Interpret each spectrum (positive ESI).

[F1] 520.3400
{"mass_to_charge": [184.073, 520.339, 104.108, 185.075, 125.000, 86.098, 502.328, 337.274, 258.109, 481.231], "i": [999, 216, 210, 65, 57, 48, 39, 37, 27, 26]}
[M+H]+ of LPC 18:2, C26H50NO7P (rule-based lipid annotation). Retention time: 372 s.
Peak assignments: m/z 104.108 C5H14NO+ | m/z 125.000 C2H6O4P+ | m/z 520.339 precursor

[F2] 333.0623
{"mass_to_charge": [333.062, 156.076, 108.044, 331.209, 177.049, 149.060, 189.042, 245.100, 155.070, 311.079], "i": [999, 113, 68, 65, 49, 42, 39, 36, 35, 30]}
C12H14N4NaO4S+; most likely C12H14N4O4S as [M+Na]+. No structure assigned. Class: Benzene and substituted derivatives. Confidence 0.91. Retention time: 230 s.
Peak assignments: m/z 108.044 C6H6NO+ | m/z 149.060 C9H9O2+ | m/z 155.070 C8H11O3+ | m/z 156.076 C6H10N3O2+ | m/z 177.049 C9H9N2S+ | m/z 245.100 C10H14N4NaO2+ loss of C2O2S | m/z 333.062 precursor
Structure candidates for C12H14N4O4S [M+Na]+, most likely first: Sulfadimethoxine, COc1cc(NS(=O)(=O)c2ccc(N)cc2)nc(OC)n1 0.30 | Sulfadoxine, COc1ncnc(NS(=O)(=O)c2ccc(N)cc2)c1OC 0.11 | sulphamoprine, COc1cc(OC)nc(NS(=O)(=O)c2ccc(N)cc2)n1 0.06 | not listed 0.53

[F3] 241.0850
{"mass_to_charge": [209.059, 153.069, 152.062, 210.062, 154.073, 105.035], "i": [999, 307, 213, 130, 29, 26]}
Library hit: Methyl 2-benzoylbenzoate; C15H12O3; [M+H]+; COC(=O)c1ccccc1C(=O)c1ccccc1. Retention time: 316 s.
Peak assignments: m/z 105.035 C7H5O+ benzoyl | m/z 152.062 C12H8+• | m/z 153.069 C12H9+ loss of C3H4O3 | m/z 209.059 C14H9O2+ loss of CH4O

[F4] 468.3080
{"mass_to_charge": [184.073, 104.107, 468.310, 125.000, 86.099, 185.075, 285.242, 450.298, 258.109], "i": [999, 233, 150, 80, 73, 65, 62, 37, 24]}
Lipid: LPC 14:0 (C22H46NO7P, [M+H]+). Retention time: 349 s.
Peak assignments: m/z 104.107 C5H14NO+ | m/z 125.000 C2H6O4P+ | m/z 285.242 C17H33O3+ | m/z 468.310 precursor

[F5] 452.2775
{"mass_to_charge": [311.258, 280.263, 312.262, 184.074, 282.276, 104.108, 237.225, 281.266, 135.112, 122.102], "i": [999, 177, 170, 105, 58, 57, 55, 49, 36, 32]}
Composition C21H43NO7P+; not identified further. Class: Glycerophospholipids. Confidence 0.99. Retention time: 357 s.
Peak assignments: m/z 104.108 C5H14NO+ | m/z 280.263 C18H34NO+ | m/z 311.258 C19H35O3+

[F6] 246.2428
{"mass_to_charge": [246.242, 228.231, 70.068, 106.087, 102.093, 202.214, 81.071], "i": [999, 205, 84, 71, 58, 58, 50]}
Composition C14H32NO2+; not identified further. Confidence 1.00. Retention time: 270 s.
Peak assignments: m/z 81.071 C6H9+ | m/z 228.231 C14H30NO+ loss of H2O | m/z 246.242 precursor

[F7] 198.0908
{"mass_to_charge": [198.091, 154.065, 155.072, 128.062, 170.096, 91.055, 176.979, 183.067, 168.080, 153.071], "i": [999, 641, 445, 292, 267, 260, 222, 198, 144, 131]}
Composition C13H12NO+; not identified further. Confidence 0.99. Retention time: 304 s.
Peak assignments: m/z 91.055 C7H7+ | m/z 128.062 C10H8+• | m/z 154.065 C11H8N+ loss of C2H4O | m/z 155.072 C11H9N+• | m/z 168.080 C12H10N+ loss of CH2O | m/z 170.096 C12H12N+ loss of CO | m/z 183.067 C12H9NO+• | m/z 198.091 precursor

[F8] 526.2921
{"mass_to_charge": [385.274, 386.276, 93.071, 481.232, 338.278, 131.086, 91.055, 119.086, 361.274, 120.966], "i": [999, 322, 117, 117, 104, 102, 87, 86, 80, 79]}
[M+H]+ of LPE 22:6, C27H44NO7P (rule-based lipid annotation). Retention time: 367 s.
Peak assignments: m/z 119.086 C9H11+ | m/z 131.086 C10H11+ | m/z 361.274 C23H37O3+ | m/z 385.274 C25H37O3+

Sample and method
Sample origin: Mus musculus
Acquired on: impact
Preparation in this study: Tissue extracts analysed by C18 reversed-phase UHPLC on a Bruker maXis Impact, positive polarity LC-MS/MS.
Material: cervix
Method: C18 RP-UHPLC positive maXis Impact
Treatment: Candida colonization
Keywords: SEED Grants, Mouse, Metabolomics, Vaginal Microbiome
